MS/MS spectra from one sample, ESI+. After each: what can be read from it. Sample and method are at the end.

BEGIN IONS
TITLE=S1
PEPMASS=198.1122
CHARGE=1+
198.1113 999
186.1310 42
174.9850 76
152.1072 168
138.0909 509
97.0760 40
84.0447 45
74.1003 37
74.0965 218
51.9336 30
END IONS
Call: The ion is C10H16NO3+. (p = 1.00). Retention time: 0.7 min.
Peak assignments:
74.0965 = C4H12N+
84.0447 = C4H6NO+
138.0909 = C8H12NO+ (loss of C2H4O2)
152.1072 = C9H14NO+ (loss of CH2O2)
198.1113 = C10H16NO3+ (precursor)

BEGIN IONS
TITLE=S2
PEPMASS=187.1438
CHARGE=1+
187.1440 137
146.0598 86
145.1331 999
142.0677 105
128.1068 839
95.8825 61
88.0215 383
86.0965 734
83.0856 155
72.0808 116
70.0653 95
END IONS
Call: [M+H]+ of C9H18N2O2: N-(5-acetamidopentyl)acetamide, CC(=O)NCCCCCNC(C)=O. Class: Carboxylic acids and derivatives. (p = 0.96). Retention time: 0.7 min.
Possible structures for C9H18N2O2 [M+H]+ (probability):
N-(5-acetamidopentyl)acetamide, CC(=O)NCCCCCNC(C)=O, p=0.96
not listed, p=0.04
Peak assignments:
70.0653 = C4H8N+
72.0808 = C4H10N+
83.0856 = C6H11+
86.0965 = C5H12N+
128.1068 = C7H14NO+ from *CCCCCNC(C)=O
145.1331 = C7H17N2O+ (loss of C2H2O)
187.1440 = C9H19N2O2+ (precursor)

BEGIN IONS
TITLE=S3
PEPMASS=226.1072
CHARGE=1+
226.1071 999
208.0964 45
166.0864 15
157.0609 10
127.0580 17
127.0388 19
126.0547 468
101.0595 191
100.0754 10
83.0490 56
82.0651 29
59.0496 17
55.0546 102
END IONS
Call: Ion C11H16NO4+, likely [M+H]+ of C11H15NO4; structure open. (p = 0.95). Retention time: 0.7 min.
Possible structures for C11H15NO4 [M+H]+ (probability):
5-(3-hydroxy-2-methyl-4-oxo-1-pyridinyl)pentanoic acid, Cc1c(O)c(=O)ccn1CCCCC(=O)O, p=0.17
Cc1cc(O)cc(=O)n1CCCCC(=O)O (in silico), p=0.06
not listed, p=0.77
Peak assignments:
55.0546 = C4H7+
82.0651 = C5H8N+
83.0490 = C5H7O+
101.0595 = C5H9O2+
126.0547 = C6H8NO2+
127.0388 = C6H7O3+ (loss of C5H9NO)
208.0964 = C11H14NO3+ (loss of H2O)
226.1071 = C11H16NO4+ (precursor)

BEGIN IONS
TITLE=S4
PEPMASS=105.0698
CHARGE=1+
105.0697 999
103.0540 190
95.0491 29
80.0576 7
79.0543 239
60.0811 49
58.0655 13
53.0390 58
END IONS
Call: The ion is C8H9+. (p = 1.00). Retention time: 0.8 min.
Peak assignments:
53.0390 = C4H5+ (loss of C4H4)
79.0543 = C6H7+ (loss of C2H2)
105.0697 = C8H9+ (precursor)

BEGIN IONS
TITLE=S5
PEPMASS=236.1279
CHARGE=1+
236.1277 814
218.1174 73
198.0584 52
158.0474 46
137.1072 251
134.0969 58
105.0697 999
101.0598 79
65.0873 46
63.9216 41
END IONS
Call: The ion is C13H18NO3+. (p = 0.99). Retention time: 0.8 min.
Peak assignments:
101.0598 = C5H9O2+
105.0697 = C8H9+
134.0969 = C9H12N+
218.1174 = C13H16NO2+ (loss of H2O)
236.1277 = C13H18NO3+ (precursor)

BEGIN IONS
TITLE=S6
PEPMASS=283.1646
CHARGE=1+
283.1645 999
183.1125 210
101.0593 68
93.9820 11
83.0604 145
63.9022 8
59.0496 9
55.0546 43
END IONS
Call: Best ion formula, uncertain: C14H23N2O4+. (p = 0.62). Retention time: 1.0 min.
Possible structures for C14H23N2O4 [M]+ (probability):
Cc1n(CCCCC(=O)O)cc[n+]1CCCCC(=O)O (in silico), p=0.16
not listed, p=0.84
Peak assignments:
55.0546 = C4H7+
59.0496 = C3H7O+
83.0604 = C4H7N2+
101.0593 = C5H9O2+
183.1125 = C9H15N2O2+
283.1645 = C14H23N2O4+ (precursor)

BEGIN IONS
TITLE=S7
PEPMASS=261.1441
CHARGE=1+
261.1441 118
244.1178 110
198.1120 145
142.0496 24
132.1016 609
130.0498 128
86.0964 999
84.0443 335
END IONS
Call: [M+H]+ of gamma-Glutamylleucine (C11H20N2O5); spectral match. CC(C)CC(N=C(O)CCC(N)C(=O)O)C(=O)O A positional isomer or stereoisomer could give the same spectrum. Compound class: Carboxylic acids and derivatives. Retention time: 1.0 min.
Peak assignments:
84.0443 = C4H6NO+
86.0964 = C5H12N+
130.0498 = C5H8NO3+
132.1016 = C6H14NO2+
142.0496 = C6H8NO3+
198.1120 = C10H16NO3+ (loss of CH5NO2)
244.1178 = C11H18NO5+ (loss of NH3)
261.1441 = C11H21N2O5+ (precursor)

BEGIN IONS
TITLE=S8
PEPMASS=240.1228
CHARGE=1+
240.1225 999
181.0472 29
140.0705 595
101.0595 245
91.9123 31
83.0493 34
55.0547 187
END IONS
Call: The ion is C12H18NO4+. (p = 0.99). Retention time: 1.0 min.
Possible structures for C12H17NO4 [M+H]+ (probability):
CCc1c(O)c(=O)ccn1CCCCC(=O)O (in silico), p=0.17
not listed, p=0.83
Peak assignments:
55.0547 = C4H7+
83.0493 = C5H7O+
101.0595 = C5H9O2+
140.0705 = C7H10NO2+
240.1225 = C12H18NO4+ (precursor)

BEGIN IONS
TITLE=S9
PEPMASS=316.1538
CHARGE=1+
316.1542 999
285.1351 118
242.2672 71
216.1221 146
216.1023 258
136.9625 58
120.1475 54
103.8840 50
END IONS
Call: The ion is C18H22NO4+. (p = 0.98). Retention time: 1.4 min.
Peak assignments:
216.1023 = C13H14NO2+
216.1221 = C10H18NO4+
285.1351 = C17H19NO3+•
316.1542 = C18H22NO4+ (precursor)

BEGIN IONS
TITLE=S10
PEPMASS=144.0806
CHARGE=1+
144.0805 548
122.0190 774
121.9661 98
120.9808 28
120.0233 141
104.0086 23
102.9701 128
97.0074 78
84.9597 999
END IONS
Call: Unassigned. Retention time: 1.7 min.

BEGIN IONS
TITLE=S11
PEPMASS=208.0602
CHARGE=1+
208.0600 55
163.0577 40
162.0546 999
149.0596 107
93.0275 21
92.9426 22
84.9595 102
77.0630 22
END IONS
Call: Ion C10H10NO4+, likely [M+H]+ of C10H9NO4; structure open. (p = 0.91). Retention time: 1.8 min.
Peak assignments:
149.0596 = C9H9O2+ (loss of CHNO2)
162.0546 = C9H8NO2+ (loss of CH2O2)
208.0600 = C10H10NO4+ (precursor)

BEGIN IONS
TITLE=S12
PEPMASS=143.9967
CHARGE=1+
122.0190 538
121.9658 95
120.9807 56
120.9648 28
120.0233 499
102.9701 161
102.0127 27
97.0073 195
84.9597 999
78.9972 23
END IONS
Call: Unassigned. Retention time: 1.9 min.

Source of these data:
Organism: Rattus
MS platform: Q Exactive
Study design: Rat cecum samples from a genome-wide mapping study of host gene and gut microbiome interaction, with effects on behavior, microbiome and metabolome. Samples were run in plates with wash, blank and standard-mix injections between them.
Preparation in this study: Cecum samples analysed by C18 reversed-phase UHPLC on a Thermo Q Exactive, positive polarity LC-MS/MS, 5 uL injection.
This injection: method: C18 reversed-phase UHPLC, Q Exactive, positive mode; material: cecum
Dataset: SEED - Rat Cecum
